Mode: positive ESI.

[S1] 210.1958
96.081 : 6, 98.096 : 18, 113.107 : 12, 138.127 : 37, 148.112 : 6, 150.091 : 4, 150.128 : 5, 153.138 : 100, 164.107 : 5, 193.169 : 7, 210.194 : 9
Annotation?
Ion C12H24N3+, likely [M+H]+ of C12H23N3; structure open. Confidence 0.85. tR 66.4 min.
Peak assignments: 96.081: C6H10N+ | 98.096: C6H12N+ | 113.107: C6H13N2+ | 138.127: C9H16N+ | 150.128: C10H16N+ | 153.138: C9H17N2+ | 193.169: C12H21N2+ | 210.194: C12H24N3+ (precursor)

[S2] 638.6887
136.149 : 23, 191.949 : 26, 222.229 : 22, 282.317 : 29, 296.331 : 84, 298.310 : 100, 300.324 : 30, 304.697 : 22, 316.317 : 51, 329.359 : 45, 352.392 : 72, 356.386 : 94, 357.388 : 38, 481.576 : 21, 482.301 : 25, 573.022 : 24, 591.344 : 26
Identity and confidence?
Unassigned. tR 69.4 min.

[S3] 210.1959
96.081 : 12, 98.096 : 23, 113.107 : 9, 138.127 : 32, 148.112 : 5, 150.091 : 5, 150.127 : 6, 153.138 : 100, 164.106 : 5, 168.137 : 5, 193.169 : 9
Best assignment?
Ion C12H24N3+, likely [M+H]+ of C12H23N3; structure open. Confidence 0.85. tR 67.4 min.
Peak assignments: 96.081: C6H10N+ | 98.096: C6H12N+ | 113.107: C6H13N2+ | 138.127: C9H16N+ | 150.127: C10H16N+ | 153.138: C9H17N2+ | 193.169: C12H21N2+

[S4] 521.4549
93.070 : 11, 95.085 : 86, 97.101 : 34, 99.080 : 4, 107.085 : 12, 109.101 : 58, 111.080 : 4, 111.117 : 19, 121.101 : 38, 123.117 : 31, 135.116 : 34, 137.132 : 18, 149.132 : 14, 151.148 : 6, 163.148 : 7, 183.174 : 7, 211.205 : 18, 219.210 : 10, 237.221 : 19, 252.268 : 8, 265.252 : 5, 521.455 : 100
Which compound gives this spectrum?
Composition C33H61O4+; not identified further. Class: Glycerolipids. Confidence 1.00. tR 68.9 min.
Peak assignments: 93.070: C7H9+ | 95.085: C7H11+ | 97.101: C7H13+ | 99.080: C6H11O+ | 107.085: C8H11+ | 109.101: C8H13+ | 111.080: C7H11O+ | 111.117: C8H15+ | 121.101: C9H13+ | 123.117: C9H15+ | 135.116: C10H15+ | 137.132: C10H17+ | 149.132: C11H17+ | 151.148: C11H19+ | 163.148: C12H19+ | 183.174: C12H23O+ | 211.205: C14H27O+ | 219.210: C16H27+ | 237.221: C16H29O+ | 265.252: C18H33O+ | 521.455: C33H61O4+ (precursor)

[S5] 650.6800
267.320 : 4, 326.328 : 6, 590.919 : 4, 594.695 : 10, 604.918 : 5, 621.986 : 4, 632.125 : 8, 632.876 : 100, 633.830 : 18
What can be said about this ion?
Unknown. tR 67.7 min.

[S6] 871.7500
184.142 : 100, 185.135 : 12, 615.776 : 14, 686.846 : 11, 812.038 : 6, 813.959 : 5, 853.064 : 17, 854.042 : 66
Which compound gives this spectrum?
No annotation. tR 66.7 min.

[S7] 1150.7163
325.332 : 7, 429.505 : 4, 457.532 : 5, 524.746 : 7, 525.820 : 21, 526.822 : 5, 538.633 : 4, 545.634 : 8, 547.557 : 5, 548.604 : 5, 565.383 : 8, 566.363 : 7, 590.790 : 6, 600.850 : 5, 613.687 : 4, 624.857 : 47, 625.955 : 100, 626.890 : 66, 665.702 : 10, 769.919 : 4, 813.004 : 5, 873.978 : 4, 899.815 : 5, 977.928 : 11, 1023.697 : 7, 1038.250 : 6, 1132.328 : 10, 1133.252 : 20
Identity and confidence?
Not annotated. tR 66.5 min.

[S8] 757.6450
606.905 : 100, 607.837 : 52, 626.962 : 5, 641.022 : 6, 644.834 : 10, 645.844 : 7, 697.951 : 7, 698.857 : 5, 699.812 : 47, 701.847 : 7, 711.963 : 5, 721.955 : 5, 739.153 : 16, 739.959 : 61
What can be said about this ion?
Unassigned. tR 66.2 min.

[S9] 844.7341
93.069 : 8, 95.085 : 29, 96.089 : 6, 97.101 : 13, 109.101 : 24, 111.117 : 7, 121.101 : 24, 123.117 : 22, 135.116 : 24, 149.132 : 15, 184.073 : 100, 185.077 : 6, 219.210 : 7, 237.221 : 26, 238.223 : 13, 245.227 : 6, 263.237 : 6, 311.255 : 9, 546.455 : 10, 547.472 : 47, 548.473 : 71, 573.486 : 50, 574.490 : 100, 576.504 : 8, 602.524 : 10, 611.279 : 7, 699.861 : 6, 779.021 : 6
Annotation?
Lipid: TG 50:4 (C53H94O6, [M+NH4]+). tR 69.2 min.
Peak assignments: 93.069: C7H9+ | 95.085: C7H11+ | 97.101: C7H13+ | 109.101: C8H13+ | 111.117: C8H15+ | 121.101: C9H13+ | 123.117: C9H15+ | 135.116: C10H15+ | 149.132: C11H17+ | 219.210: C16H27+ | 237.221: C16H29O+ | 245.227: C18H29+ | 263.237: C18H31O+ | 547.472: C35H63O4+ | 573.486: C37H65O4+ | 602.524: C39H70O4+•

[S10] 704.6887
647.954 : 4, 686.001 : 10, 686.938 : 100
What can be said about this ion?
Not annotated. tR 67.4 min.

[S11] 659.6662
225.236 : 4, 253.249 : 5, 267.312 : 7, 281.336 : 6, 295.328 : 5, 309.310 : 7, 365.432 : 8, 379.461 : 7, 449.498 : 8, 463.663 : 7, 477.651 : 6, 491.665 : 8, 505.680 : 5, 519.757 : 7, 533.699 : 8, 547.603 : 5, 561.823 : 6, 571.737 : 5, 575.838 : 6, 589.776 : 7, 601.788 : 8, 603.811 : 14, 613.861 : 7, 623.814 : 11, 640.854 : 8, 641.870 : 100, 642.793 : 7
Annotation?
No annotation. tR 68.0 min.

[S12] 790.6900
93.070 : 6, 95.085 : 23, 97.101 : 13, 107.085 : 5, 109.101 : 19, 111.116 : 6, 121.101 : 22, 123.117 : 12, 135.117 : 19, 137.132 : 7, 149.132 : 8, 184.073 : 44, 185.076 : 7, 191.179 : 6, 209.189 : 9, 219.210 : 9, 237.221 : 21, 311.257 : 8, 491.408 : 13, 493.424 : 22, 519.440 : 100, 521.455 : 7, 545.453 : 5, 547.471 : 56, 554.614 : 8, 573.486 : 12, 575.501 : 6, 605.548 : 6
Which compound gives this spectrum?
Level 3: TG 46:3 | C49H88O6 | [M+NH4]+. Sum composition; the individual chains are not resolved. tR 68.1 min.
Peak assignments: 93.070: C7H9+ | 95.085: C7H11+ | 97.101: C7H13+ | 107.085: C8H11+ | 109.101: C8H13+ | 111.116: C8H15+ | 121.101: C9H13+ | 123.117: C9H15+ | 135.117: C10H15+ | 137.132: C10H17+ | 149.132: C11H17+ | 191.179: C14H23+ | 209.189: C14H25O+ | 219.210: C16H27+ | 237.221: C16H29O+ | 311.257: C19H35O3+ | 491.408: C31H55O4+ | 493.424: C31H57O4+ | 519.440: C33H59O4+ | 521.455: C33H61O4+ | 545.453: C35H61O4+ | 547.471: C35H63O4+ | 573.486: C37H65O4+ | 575.501: C37H67O4+ | 605.548: C39H73O4+

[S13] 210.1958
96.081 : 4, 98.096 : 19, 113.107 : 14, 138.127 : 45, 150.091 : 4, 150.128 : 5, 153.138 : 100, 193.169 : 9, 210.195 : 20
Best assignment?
Ion C12H24N3+, likely [M+H]+ of C12H23N3; structure open. Confidence 0.85. tR 68.4 min.
Peak assignments: 96.081: C6H10N+ | 98.096: C6H12N+ | 113.107: C6H13N2+ | 138.127: C9H16N+ | 150.128: C10H16N+ | 153.138: C9H17N2+ | 193.169: C12H21N2+ | 210.195: C12H24N3+ (precursor)

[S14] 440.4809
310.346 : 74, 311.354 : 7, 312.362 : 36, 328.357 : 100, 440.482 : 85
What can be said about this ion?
Composition C29H62NO+; not identified further. Confidence 1.00. tR 68.8 min.
Peak assignments: 310.346: C21H44N+ | 312.362: C21H46N+ | 328.357: C21H46NO+ | 440.482: C29H62NO+ (precursor)

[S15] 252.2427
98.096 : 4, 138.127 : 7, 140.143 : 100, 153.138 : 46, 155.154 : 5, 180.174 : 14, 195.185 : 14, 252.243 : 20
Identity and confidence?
Ion C15H30N3+, likely [M+H]+ of C15H29N3; structure open. Confidence 0.98. tR 67.1 min.
Peak assignments: 98.096: C6H12N+ | 138.127: C9H16N+ | 140.143: C9H18N+ | 153.138: C9H17N2+ | 155.154: C9H19N2+ | 180.174: C12H22N+ | 195.185: C12H23N2+ | 252.243: C15H30N3+ (precursor)

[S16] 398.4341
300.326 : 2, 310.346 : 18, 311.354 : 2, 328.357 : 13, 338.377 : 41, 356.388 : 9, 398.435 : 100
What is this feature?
Ion C26H56NO+, likely [M+H]+ of C26H55NO; structure open. Confidence 0.75. tR 66.5 min.
Chance of each structure for C26H55NO [M+H]+: N,N-dibutyloctadecan-1-amine oxide, CCCCCCCCCCCCCCCCCC[N+]([O-])(CCCC)CCCC: 0.07 | N,N-di(propan-2-yl)icosan-1-amine oxide, CCCCCCCCCCCCCCCCCCCC[N+]([O-])(C(C)C)C(C)C: 0.04 | none of these: 0.89
Peak assignments: 300.326: C19H42NO+ | 310.346: C21H44N+ | 328.357: C21H46NO+ | 338.377: C23H48N+ | 356.388: C23H50NO+ | 398.435: C26H56NO+ (precursor)

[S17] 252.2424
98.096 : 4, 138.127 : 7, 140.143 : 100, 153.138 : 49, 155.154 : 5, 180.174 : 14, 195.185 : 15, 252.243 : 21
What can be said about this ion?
Ion C15H30N3+, likely [M+H]+ of C15H29N3; structure open. Confidence 0.98. tR 68.3 min.
Peak assignments: 98.096: C6H12N+ | 138.127: C9H16N+ | 140.143: C9H18N+ | 153.138: C9H17N2+ | 155.154: C9H19N2+ | 180.174: C12H22N+ | 195.185: C12H23N2+ | 252.243: C15H30N3+ (precursor)

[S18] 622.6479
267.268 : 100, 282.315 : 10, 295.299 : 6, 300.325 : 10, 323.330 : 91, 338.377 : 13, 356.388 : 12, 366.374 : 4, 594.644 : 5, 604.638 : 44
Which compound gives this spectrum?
Best ion formula, uncertain: C41H84NO2+. Confidence 0.86. tR 67.9 min.
Peak assignments: 267.268: C18H35O+ | 282.315: C19H40N+ | 295.299: C20H39O+ | 300.325: C19H42NO+ | 323.330: C22H43O+ | 338.377: C23H48N+ | 356.388: C23H50NO+ | 366.374: C24H48NO+ | 604.638: C41H82NO+

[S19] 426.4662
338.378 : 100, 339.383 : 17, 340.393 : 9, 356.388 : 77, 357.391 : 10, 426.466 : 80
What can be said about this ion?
Composition C28H60NO+; not identified further. Class: Organonitrogen compounds. Confidence 0.98. tR 68.4 min.
Peak assignments: 338.378: C23H48N+ | 340.393: C23H50N+ | 356.388: C23H50NO+ | 426.466: C28H60NO+ (precursor)

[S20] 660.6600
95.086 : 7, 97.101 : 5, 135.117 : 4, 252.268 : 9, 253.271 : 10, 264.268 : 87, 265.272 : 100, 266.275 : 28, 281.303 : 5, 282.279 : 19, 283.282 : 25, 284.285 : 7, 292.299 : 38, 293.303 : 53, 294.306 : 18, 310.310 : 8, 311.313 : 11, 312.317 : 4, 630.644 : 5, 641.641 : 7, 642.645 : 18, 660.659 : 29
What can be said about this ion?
[M+H-H2O]+ of Cer 44:1;O2, C44H87NO3 (rule-based lipid annotation). Sum composition; the individual chains are not resolved. tR 65.9 min.
Peak assignments: 95.086: C7H11+ | 97.101: C7H13+ | 135.117: C10H15+ | 252.268: C17H34N+ | 264.268: C18H34N+ | 282.279: C18H36NO+ | 292.299: C20H38N+ | 310.310: C20H40NO+ | 660.659: C44H86NO2+ (precursor)

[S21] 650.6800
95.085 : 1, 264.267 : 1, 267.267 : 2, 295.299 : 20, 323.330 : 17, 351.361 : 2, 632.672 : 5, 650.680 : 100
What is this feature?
Best ion formula, uncertain: C43H88NO2+. Confidence 0.68. tR 67.7 min.
Peak assignments: 95.085: C7H11+ | 264.267: C18H34N+ | 267.267: C18H35O+ | 295.299: C20H39O+ | 323.330: C22H43O+ | 351.361: C24H47O+ | 632.672: C43H86NO+ | 650.680: C43H88NO2+ (precursor)

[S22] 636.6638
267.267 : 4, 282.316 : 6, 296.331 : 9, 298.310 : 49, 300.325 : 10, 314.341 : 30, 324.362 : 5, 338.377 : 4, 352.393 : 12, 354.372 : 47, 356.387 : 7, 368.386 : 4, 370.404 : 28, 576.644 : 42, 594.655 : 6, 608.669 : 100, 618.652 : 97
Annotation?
Ion C42H86NO2+, likely [M+H]+ of C42H85NO2; structure open. Confidence 0.94. tR 68.6 min.
Peak assignments: 267.267: C18H35O+ | 282.316: C19H40N+ | 296.331: C20H42N+ | 298.310: C19H40NO+ | 300.325: C19H42NO+ | 314.341: C20H44NO+ | 324.362: C22H46N+ | 338.377: C23H48N+ | 352.393: C24H50N+ | 354.372: C23H48NO+ | 356.387: C23H50NO+ | 368.386: C24H50NO+ | 370.404: C24H52NO+ | 576.644: C40H82N+ | 594.655: C40H84NO+ | 608.669: C41H86NO+ | 618.652: C42H84NO+

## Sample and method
Source: Homo sapiens
Acquired on: LTQ Orbitrap Velos
Study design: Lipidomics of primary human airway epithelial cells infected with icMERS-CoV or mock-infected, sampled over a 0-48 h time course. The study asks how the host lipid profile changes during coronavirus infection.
Treatment: icMERS-CoV infection
Time: 48 h
Material: primary human airway epithelial cells
Method: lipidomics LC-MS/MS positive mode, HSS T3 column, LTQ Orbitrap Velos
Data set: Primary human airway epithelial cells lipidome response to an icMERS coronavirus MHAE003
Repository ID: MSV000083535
